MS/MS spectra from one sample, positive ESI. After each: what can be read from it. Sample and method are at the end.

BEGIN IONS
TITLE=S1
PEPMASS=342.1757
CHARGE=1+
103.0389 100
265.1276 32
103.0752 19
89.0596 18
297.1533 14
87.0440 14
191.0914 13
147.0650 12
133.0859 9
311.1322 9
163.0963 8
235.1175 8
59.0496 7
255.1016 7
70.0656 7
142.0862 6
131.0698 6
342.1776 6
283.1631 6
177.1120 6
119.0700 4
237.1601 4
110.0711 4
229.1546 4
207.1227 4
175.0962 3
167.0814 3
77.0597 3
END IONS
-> Likely formula C13H24O9 ([M+NH4]+, ion C13H28NO9+). Likely class: Carboxylic acids and derivatives. tR 1.7 min.
Chance of each structure for C13H24O9 [M+NH4]+: 0.16 COC(=O)COCCOCCOCCOCCOCC(=O)O; 0.84 something else
Peak assignments: 59.0496 C3H7O+; 87.0440 C4H7O2+; 89.0596 C4H9O2+; 103.0389 C4H7O3+; 103.0752 C5H11O2+; 119.0700 C5H11O3+; 131.0698 C6H11O3+; 133.0859 C6H13O3+; 147.0650 C6H11O4+; 163.0963 C7H15O4+; 177.1120 C8H17O4+; 191.0914 C8H15O5+; 235.1175 C10H19O6+; 265.1276 C11H21O7+; 297.1533 C12H25O8+; 311.1322 C12H23O9+; 342.1776 C13H28NO9+ precursor

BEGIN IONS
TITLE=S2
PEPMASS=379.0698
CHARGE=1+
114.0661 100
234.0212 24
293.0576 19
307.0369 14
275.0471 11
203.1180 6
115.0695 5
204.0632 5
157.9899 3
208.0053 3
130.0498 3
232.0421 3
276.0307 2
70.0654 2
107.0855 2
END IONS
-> No annotation. tR 1.8 min.

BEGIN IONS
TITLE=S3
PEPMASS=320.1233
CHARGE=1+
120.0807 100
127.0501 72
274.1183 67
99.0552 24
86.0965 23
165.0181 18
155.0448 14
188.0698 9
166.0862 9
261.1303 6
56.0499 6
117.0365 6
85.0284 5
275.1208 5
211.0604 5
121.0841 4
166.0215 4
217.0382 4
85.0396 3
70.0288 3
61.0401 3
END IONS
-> Likely formula C15H17N3O5 ([M+H]+, ion C15H18N3O5+). tR 1.8 min.
Peak assignments: 56.0499 C3H6N+; 85.0284 C4H5O2+; 86.0965 C5H12N+; 99.0552 C4H7N2O+; 120.0807 C8H10N+; 127.0501 C5H7N2O2+; 155.0448 C6H7N2O3+; 165.0181 C8H5O4+; 166.0862 C9H12NO2+; 188.0698 C11H10NO2+; 211.0604 C10H11O5+; 274.1183 C14H16N3O3+

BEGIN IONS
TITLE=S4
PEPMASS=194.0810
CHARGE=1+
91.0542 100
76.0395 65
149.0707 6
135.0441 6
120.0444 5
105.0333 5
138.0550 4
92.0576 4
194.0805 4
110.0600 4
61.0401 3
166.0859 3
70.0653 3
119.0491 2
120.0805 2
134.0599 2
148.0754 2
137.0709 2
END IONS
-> Likely formula C10H11NO3 ([M+H]+, ion C10H12NO3+). tR 1.8 min.
Chance of each structure for C10H11NO3 [M+H]+: 0.49 Phenylacetylglycine, O=C(O)CNC(=O)Cc1ccccc1; 0.51 something else
Peak assignments: 76.0395 C2H6NO2+; 91.0542 C7H7+; 105.0333 C7H5O+; 120.0444 C7H6NO+; 135.0441 C8H7O2+; 138.0550 C7H8NO2+; 194.0805 C10H12NO3+ precursor

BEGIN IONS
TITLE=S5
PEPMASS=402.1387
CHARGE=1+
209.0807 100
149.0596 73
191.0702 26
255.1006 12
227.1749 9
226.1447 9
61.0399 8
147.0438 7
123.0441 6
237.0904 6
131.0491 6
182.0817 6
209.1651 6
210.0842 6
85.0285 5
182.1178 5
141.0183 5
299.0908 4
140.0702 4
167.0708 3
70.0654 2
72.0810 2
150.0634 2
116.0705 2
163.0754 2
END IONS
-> Likely formula C17H20O10 ([M+NH4]+, ion C17H24NO10+). tR 1.8 min.
Chance of each structure for C17H20O10 [M+NH4]+: 0.18 O=C1CCC(Cc2ccc(O)c(OC3OC(C(=O)O)C(O)C(O)C3O)c2)O1; 0.10 O=C1CCC(Cc2ccc(OC3OC(C(=O)O)C(O)C(O)C3O)c(O)c2)O1; 0.72 something else
Peak assignments: 85.0285 C4H5O2+; 123.0441 C7H7O2+; 131.0491 C9H7O+; 141.0183 C6H5O4+; 147.0438 C9H7O2+; 149.0596 C9H9O2+; 182.0817 C9H12NO3+; 182.1178 C10H16NO2+; 191.0702 C11H11O3+; 209.0807 C11H13O4+; 226.1447 C12H20NO3+; 237.0904 C16H13O2+; 255.1006 C16H15O3+

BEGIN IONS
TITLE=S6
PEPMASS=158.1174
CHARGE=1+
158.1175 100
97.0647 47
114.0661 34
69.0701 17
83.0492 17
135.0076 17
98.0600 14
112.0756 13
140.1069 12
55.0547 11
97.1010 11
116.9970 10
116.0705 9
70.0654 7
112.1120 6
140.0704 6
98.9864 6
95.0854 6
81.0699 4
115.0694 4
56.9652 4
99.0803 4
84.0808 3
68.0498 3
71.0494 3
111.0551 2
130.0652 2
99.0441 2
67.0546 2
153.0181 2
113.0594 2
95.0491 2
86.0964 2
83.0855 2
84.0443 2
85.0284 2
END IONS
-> The ion is C8H16NO2+. tR 1.8 min.
Peak assignments: 55.0547 C4H7+; 68.0498 C4H6N+; 69.0701 C5H9+; 70.0654 C4H8N+; 71.0494 C4H7O+; 81.0699 C6H9+; 83.0492 C5H7O+; 84.0808 C5H10N+; 95.0854 C7H11+; 97.0647 C6H9O+; 97.1010 C7H13+; 98.0600 C5H8NO+; 99.0803 C6H11O+; 112.0756 C6H10NO+; 112.1120 C7H14N+; 140.1069 C8H14NO+; 158.1175 C8H16NO2+ precursor

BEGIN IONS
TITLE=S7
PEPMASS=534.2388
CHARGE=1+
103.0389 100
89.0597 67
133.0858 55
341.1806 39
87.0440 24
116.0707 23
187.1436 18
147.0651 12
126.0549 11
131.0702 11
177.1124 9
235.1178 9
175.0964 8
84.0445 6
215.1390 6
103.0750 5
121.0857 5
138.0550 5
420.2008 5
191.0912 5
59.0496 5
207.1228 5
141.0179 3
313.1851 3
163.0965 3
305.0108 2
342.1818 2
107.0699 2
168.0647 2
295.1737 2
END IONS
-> The ion is C20H40NO15+. Likely class: Organooxygen compounds. tR 1.9 min.
Peak assignments: 59.0496 C3H7O+; 87.0440 C4H7O2+; 89.0597 C4H9O2+; 103.0389 C4H7O3+; 103.0750 C5H11O2+; 121.0857 C5H13O3+; 131.0702 C6H11O3+; 133.0858 C6H13O3+; 147.0651 C6H11O4+; 175.0964 C8H15O4+; 177.1124 C8H17O4+; 191.0912 C8H15O5+; 207.1228 C9H19O5+; 235.1178 C10H19O6+; 341.1806 C14H29O9+

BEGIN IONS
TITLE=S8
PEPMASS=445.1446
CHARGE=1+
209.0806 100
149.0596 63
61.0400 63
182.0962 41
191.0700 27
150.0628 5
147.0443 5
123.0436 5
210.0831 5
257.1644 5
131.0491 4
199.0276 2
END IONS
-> Not annotated. tR 1.9 min.

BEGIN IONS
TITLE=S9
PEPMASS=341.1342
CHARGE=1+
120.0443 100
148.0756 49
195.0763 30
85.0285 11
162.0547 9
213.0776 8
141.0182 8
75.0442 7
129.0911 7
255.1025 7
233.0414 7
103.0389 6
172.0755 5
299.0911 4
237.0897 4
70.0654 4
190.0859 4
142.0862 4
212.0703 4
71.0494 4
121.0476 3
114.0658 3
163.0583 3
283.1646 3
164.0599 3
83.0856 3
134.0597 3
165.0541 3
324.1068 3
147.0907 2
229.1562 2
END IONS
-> Best ion formula, uncertain: C15H21N2O7+. tR 1.9 min.
Chance of each structure for C15H20N2O7 [M+H]+: 0.15 CC1OC(Nc2ccccc2C(=O)NCC(=O)O)C(O)C(O)C1O (in silico); 0.85 something else
Peak assignments: 70.0654 C4H8N+; 75.0442 C3H7O2+; 85.0285 C4H5O2+; 103.0389 C4H7O3+; 120.0443 C7H6NO+; 129.0911 C7H13O2+; 141.0182 C6H5O4+; 148.0756 C9H10NO+; 162.0547 C9H8NO2+; 172.0755 C11H10NO+; 195.0763 C9H11N2O3+

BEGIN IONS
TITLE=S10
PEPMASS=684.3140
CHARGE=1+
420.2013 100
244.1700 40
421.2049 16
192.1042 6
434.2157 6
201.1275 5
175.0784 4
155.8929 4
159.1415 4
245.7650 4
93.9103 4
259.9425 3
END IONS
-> No confident match or formula. tR 1.9 min.

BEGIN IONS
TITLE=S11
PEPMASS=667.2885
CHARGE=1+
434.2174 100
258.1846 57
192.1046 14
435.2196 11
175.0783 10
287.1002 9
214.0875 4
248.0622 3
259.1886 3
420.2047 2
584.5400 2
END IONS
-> No confident match or formula. tR 1.9 min.

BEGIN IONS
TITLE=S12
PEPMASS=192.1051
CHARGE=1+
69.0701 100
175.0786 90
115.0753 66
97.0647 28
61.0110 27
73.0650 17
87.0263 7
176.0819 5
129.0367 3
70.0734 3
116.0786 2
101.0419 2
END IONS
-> The ion is C8H18NO2S+. tR 1.9 min.
Peak assignments: 61.0110 C2H5S+; 69.0701 C5H9+; 73.0650 C4H9O+; 87.0263 C4H7S+; 97.0647 C6H9O+; 115.0753 C6H11O2+; 175.0786 C8H15O2S+

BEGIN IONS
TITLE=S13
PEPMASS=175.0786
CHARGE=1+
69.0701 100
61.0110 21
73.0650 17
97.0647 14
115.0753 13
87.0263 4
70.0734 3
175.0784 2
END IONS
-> The ion is C8H15O2S+. tR 1.9 min.
Peak assignments: 61.0110 C2H5S+; 69.0701 C5H9+; 73.0650 C4H9O+; 87.0263 C4H7S+; 97.0647 C6H9O+; 115.0753 C6H11O2+; 175.0784 C8H15O2S+ precursor

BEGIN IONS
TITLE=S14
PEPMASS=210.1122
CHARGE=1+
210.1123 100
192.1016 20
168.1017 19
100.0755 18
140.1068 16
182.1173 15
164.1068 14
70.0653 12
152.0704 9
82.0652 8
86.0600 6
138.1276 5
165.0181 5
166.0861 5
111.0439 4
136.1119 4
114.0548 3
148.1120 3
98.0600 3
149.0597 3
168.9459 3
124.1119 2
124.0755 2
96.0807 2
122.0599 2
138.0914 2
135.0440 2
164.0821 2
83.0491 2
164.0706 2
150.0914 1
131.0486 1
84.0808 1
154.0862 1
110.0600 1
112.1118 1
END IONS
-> The ion is C11H16NO3+. tR 2.0 min.
Peak assignments: 70.0653 C4H8N+; 82.0652 C5H8N+; 83.0491 C5H7O+; 84.0808 C5H10N+; 86.0600 C4H8NO+; 96.0807 C6H10N+; 98.0600 C5H8NO+; 100.0755 C5H10NO+; 110.0600 C6H8NO+; 111.0439 C6H7O2+; 112.1118 C7H14N+; 114.0548 C5H8NO2+; 122.0599 C7H8NO+; 124.0755 C7H10NO+; 124.1119 C8H14N+; 131.0486 C9H7O+; 135.0440 C8H7O2+; 136.1119 C9H14N+; 138.0914 C8H12NO+; 138.1276 C9H16N+; 140.1068 C8H14NO+; 148.1120 C10H14N+; 149.0597 C9H9O2+; 150.0914 C9H12NO+; 152.0704 C8H10NO2+; 154.0862 C8H12NO2+; 164.0706 C9H10NO2+; 164.1068 C10H14NO+; 166.0861 C9H12NO2+; 168.1017 C9H14NO2+; 182.1173 C10H16NO2+; 192.1016 C11H14NO2+; 210.1123 C11H16NO3+ precursor

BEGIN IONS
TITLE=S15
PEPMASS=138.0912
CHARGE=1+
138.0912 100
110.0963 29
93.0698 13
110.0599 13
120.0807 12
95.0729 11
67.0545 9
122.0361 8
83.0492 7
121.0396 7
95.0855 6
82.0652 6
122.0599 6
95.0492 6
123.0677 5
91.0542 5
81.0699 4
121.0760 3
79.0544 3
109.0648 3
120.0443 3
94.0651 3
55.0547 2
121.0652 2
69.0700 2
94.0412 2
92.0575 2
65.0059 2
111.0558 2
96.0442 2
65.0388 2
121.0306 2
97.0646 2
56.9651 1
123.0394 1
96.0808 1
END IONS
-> The ion is C8H12NO+. tR 2.0 min.
Peak assignments: 55.0547 C4H7+; 65.0388 C5H5+; 67.0545 C5H7+; 69.0700 C5H9+; 79.0544 C6H7+; 81.0699 C6H9+; 82.0652 C5H8N+; 83.0492 C5H7O+; 91.0542 C7H7+; 93.0698 C7H9+; 94.0651 C6H8N+; 95.0492 C6H7O+; 95.0855 C7H11+; 96.0442 C5H6NO+; 96.0808 C6H10N+; 97.0646 C6H9O+; 109.0648 C7H9O+; 110.0599 C6H8NO+; 110.0963 C7H12N+; 120.0807 C8H10N+; 121.0652 C8H9O+; 122.0599 C7H8NO+; 123.0677 C7H9NO+•; 138.0912 C8H12NO+ precursor

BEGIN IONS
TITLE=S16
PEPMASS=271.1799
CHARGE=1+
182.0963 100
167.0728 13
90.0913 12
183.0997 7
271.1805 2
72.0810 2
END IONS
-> The ion is C17H23N2O+. Likely class: Benzene and substituted derivatives. tR 2.0 min.
Peak assignments: 90.0913 C4H12NO+; 167.0728 C12H9N+•; 182.0963 C13H12N+; 271.1805 C17H23N2O+ precursor

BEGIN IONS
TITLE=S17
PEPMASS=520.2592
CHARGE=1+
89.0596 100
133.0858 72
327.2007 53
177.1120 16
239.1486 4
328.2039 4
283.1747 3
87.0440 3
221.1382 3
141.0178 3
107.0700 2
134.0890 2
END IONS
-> Likely formula C20H38O14 ([M+NH4]+, ion C20H42NO14+). Likely class: Organooxygen compounds. tR 2.0 min.
Chance of each structure for C20H38O14 [M+NH4]+: 0.21 O=C(O)C1OC(OCCOCCOCCOCCOCCOCCOCCO)C(O)C(O)C1O (in silico); 0.79 something else
Peak assignments: 89.0596 C4H9O2+; 133.0858 C6H13O3+; 177.1120 C8H17O4+; 239.1486 C10H23O6+; 327.2007 C14H31O8+

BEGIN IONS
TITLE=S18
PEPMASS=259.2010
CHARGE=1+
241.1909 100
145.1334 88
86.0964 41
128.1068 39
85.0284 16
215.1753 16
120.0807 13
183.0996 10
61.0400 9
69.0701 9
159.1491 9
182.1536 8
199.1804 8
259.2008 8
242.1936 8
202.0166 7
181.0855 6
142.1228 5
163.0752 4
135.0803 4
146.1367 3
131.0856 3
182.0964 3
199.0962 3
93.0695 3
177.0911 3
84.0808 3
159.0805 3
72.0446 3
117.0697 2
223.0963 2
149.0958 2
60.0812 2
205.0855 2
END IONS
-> Likely formula C13H26N2O3 ([M+H]+, ion C13H27N2O3+). tR 2.0 min.
Peak assignments: 69.0701 C5H9+; 85.0284 C4H5O2+; 86.0964 C5H12N+; 120.0807 C8H10N+; 128.1068 C7H14NO+; 135.0803 C9H11O+; 142.1228 C8H16NO+; 145.1334 C7H17N2O+; 159.1491 C8H19N2O+; 182.1536 C11H20NO+; 199.1804 C11H23N2O+; 215.1753 C11H23N2O2+; 241.1909 C13H25N2O2+; 259.2008 C13H27N2O3+ precursor

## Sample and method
Organism: Homo sapiens
Acquired on: Q Exactive
Clinical group: no diabetes, overweight
Material: urine
Method: C18 RP-UHPLC, positive mode, Q Exactive
Study: IIN - Seed Urine Data
